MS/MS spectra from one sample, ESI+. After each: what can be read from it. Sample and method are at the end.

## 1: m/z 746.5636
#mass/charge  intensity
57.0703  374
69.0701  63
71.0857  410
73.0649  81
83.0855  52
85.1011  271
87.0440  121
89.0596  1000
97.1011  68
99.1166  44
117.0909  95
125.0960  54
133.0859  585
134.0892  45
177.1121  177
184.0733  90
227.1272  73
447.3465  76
Likely formula C37H76O13 ([M+NH4]+, ion C37H80NO13+). Likely class: Organooxygen compounds. (p = 0.97). Eluted at 5.4 min.
Annotated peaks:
  57.0703: C4H9+
  69.0701: C5H9+
  71.0857: C5H11+
  73.0649: C4H9O+
  83.0855: C6H11+
  85.1011: C6H13+
  87.0440: C4H7O2+
  89.0596: C4H9O2+
  97.1011: C7H13+
  99.1166: C7H15+
  117.0909: C6H13O2+
  133.0859: C6H13O3+
  177.1121: C8H17O4+
  227.1272: C12H19O4+
Chance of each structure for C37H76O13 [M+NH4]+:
  CCCCCCCCCCCCCOCCOCCOCCOCCOCCOCCOCCOCCOCCOCCOCCOCCO: 0.30
  CC(C)CCCCCCCCCCOCCOCCOCCOCCOCCOCCOCCOCCOCCOCCOCCOCCO: 0.06
  none of these: 0.64

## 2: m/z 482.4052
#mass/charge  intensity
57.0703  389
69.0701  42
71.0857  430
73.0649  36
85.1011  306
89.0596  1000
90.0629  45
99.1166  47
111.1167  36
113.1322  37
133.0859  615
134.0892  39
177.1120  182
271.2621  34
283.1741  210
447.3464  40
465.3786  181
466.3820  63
Likely formula C25H52O7 ([M+NH4]+, ion C25H56NO7+). (p = 1.00). Eluted at 5.4 min.
Annotated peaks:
  57.0703: C4H9+
  69.0701: C5H9+
  71.0857: C5H11+
  85.1011: C6H13+
  99.1166: C7H15+
  283.1741: C12H27O7+
  465.3786: C25H53O7+
Chance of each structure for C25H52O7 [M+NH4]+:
  CCCCCCCCCCCCCOCCOCCOCCOCCOCCOCCO: 0.30
  CC(C)CCCCCCCCCCOCCOCCOCCOCCOCCOCCO: 0.11
  none of these: 0.59

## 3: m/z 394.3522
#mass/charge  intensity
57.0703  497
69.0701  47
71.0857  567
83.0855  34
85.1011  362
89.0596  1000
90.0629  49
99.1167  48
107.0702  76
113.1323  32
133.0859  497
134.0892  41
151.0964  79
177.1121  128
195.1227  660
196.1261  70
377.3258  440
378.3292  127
Likely formula C21H44O5 ([M+NH4]+, ion C21H48NO5+). (p = 0.99). Eluted at 5.5 min.
Annotated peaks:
  57.0703: C4H9+
  69.0701: C5H9+
  71.0857: C5H11+
  85.1011: C6H13+
  99.1167: C7H15+
  107.0702: C4H11O3+
  151.0964: C6H15O4+
  195.1227: C8H19O5+
  377.3258: C21H45O5+
Chance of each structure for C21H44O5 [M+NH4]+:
  2-[2-[2-(2-tridecoxyethoxy)ethoxy]ethoxy]ethanol, CCCCCCCCCCCCCOCCOCCOCCOCCO: 0.30
  2-[2-[2-[2-(11-methyldodecoxy)ethoxy]ethoxy]ethoxy]ethanol, CC(C)CCCCCCCCCCOCCOCCOCCOCCO: 0.05
  none of these: 0.65

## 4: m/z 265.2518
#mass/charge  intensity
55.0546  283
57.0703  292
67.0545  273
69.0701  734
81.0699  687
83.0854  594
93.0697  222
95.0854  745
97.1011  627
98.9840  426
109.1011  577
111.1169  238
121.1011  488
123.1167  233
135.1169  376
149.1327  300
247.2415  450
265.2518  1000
Ion formula C18H33O+; adduct and structure open. (p = 1.00). Eluted at 5.5 min.
Annotated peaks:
  55.0546: C4H7+
  57.0703: C4H9+
  67.0545: C5H7+
  69.0701: C5H9+
  81.0699: C6H9+
  83.0854: C6H11+
  93.0697: C7H9+
  95.0854: C7H11+
  97.1011: C7H13+
  109.1011: C8H13+
  111.1169: C8H15+
  121.1011: C9H13+
  123.1167: C9H15+
  135.1169: C10H15+
  149.1327: C11H17+
  247.2415: C18H31+
  265.2518: precursor

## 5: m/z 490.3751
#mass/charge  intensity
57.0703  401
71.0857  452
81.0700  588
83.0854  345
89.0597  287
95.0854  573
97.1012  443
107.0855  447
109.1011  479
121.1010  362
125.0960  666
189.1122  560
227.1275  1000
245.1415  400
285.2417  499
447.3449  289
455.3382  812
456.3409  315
Ion formula C26H52NO7+; adduct and structure open. (p = 1.00). Eluted at 5.6 min.
Annotated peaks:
  57.0703: C4H9+
  71.0857: C5H11+
  81.0700: C6H9+
  83.0854: C6H11+
  95.0854: C7H11+
  97.1012: C7H13+
  107.0855: C8H11+
  109.1011: C8H13+
  121.1010: C9H13+
  189.1122: C9H17O4+
  227.1275: C12H19O4+
  285.2417: C17H33O3+
  455.3382: C26H47O6+

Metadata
Sample origin: Homo sapiens
Instrument: Q Exactive
Preparation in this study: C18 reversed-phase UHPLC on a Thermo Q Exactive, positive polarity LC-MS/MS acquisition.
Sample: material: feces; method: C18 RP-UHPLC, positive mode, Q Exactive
Study: ONR HumanStudy
